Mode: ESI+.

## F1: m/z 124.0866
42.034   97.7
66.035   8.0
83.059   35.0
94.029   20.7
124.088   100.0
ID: The ion is C6H10N3+. Confidence 1.00. tR 39.8 min.
Fragment ions: 124.088: C6H10N3+ (precursor); 83.059: C4H7N2+ (loss of C2H3N); 42.034: C2H4N+ (loss of C4H6N2)

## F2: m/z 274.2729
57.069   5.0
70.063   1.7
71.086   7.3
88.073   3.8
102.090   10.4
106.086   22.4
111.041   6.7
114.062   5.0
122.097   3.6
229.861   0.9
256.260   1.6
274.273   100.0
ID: Ion C16H36NO2+, likely [M+H]+ of C16H35NO2; structure open. Confidence 0.94. tR 40.3 min.
Fragment ions: 274.273: C16H36NO2+ (precursor); 106.086: C4H12NO2+ (loss of C12H24); 102.090: C5H12NO+ (loss of C11H24O); 71.086: C5H11+
Structure candidates, most likely first: Lauryldiethanolamine, CCCCCCCCCCCCN(CCO)CCO as [M+H]+ 33%; Palmitic acid, CCCCCCCCCCCCCCCC(=O)O as [M+NH4]+ 28%; none of these 39%

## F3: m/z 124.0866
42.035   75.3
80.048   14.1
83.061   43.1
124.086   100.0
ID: The ion is C6H10N3+. Confidence 1.00. tR 40.4 min.
Fragment ions: 124.086: C6H10N3+ (precursor); 83.061: C4H7N2+ (loss of C2H3N); 80.048: C5H6N+ (loss of CH4N2); 42.035: C2H4N+ (loss of C4H6N2)

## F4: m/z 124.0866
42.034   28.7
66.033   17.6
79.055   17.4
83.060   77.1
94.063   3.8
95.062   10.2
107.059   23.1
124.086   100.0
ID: The ion is C6H10N3+. Confidence 1.00. tR 40.4 min.
Fragment ions: 124.086: C6H10N3+ (precursor); 83.060: C4H7N2+ (loss of C2H3N); 66.033: C4H4N+ (loss of C2H6N2); 42.034: C2H4N+ (loss of C4H6N2)

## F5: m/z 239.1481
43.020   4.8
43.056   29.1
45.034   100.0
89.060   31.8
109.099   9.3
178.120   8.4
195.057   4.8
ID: Ion C10H23O6+, likely [M+H]+ of C10H22O6; structure open. Confidence 0.96. tR 40.5 min.
Fragment ions: 89.060: C4H9O2+ (loss of C6H14O4); 45.034: C2H5O+ (loss of C8H18O5)
Structure candidates for C10H22O6 [M+H]+, most likely first: pentaethylene glycol, OCCOCCOCCOCCOCCO 25%; none of these 75%

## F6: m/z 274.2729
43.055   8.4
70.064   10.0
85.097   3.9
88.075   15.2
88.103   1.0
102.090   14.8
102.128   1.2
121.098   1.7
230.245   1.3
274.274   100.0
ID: The ion is C16H36NO2+. Confidence 1.00. tR 40.8 min.
Fragment ions: 274.274: C16H36NO2+ (precursor); 43.055: C3H7+

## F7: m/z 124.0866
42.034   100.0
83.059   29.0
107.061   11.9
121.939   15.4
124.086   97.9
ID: The ion is C6H10N3+. Confidence 1.00. tR 41.0 min.
Fragment ions: 124.086: C6H10N3+ (precursor); 107.061: C6H7N2+ (loss of NH3); 83.059: C4H7N2+ (loss of C2H3N); 42.034: C2H4N+ (loss of C4H6N2)

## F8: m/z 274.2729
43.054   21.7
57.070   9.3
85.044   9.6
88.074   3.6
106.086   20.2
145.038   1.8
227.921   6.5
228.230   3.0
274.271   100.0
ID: Ion C16H36NO2+, likely [M+H]+ of C16H35NO2; structure open. Confidence 0.95. tR 41.3 min.
Fragment ions: 274.271: C16H36NO2+ (precursor); 228.230: C14H30NO+ (loss of C2H6O); 106.086: C4H12NO2+ (loss of C12H24); 57.070: C4H9+; 43.054: C3H7+
Structure candidates, most likely first: Lauryldiethanolamine, CCCCCCCCCCCCN(CCO)CCO as [M+H]+ 30%; Palmitic acid, CCCCCCCCCCCCCCCC(=O)O as [M+NH4]+ 7%; none of these 63%

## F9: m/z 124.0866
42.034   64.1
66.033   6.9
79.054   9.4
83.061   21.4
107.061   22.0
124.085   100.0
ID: The ion is C6H10N3+. Confidence 1.00. tR 41.6 min.
Fragment ions: 124.085: C6H10N3+ (precursor); 83.061: C4H7N2+ (loss of C2H3N); 66.033: C4H4N+ (loss of C2H6N2); 42.034: C2H4N+ (loss of C4H6N2)

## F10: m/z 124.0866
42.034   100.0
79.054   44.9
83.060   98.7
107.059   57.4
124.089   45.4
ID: The ion is C6H10N3+. Confidence 1.00. tR 42.2 min.
Fragment ions: 107.059: C6H7N2+ (loss of NH3); 83.060: C4H7N2+ (loss of C2H3N); 42.034: C2H4N+ (loss of C4H6N2)

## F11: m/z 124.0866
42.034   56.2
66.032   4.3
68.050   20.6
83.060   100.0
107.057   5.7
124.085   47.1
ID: The ion is C6H10N3+. Confidence 1.00. tR 42.2 min.
Fragment ions: 124.085: C6H10N3+ (precursor); 83.060: C4H7N2+ (loss of C2H3N); 68.050: C4H6N+ (loss of C2H4N2); 42.034: C2H4N+ (loss of C4H6N2)

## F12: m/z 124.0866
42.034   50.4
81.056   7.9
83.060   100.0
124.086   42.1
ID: The ion is C6H10N3+. Confidence 1.00. tR 42.8 min.
Fragment ions: 124.086: C6H10N3+ (precursor); 83.060: C4H7N2+ (loss of C2H3N); 42.034: C2H4N+ (loss of C4H6N2)

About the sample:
Organism or sample type: Homo sapiens
Instrument: 6545 Q-TOF LC/MS
Study: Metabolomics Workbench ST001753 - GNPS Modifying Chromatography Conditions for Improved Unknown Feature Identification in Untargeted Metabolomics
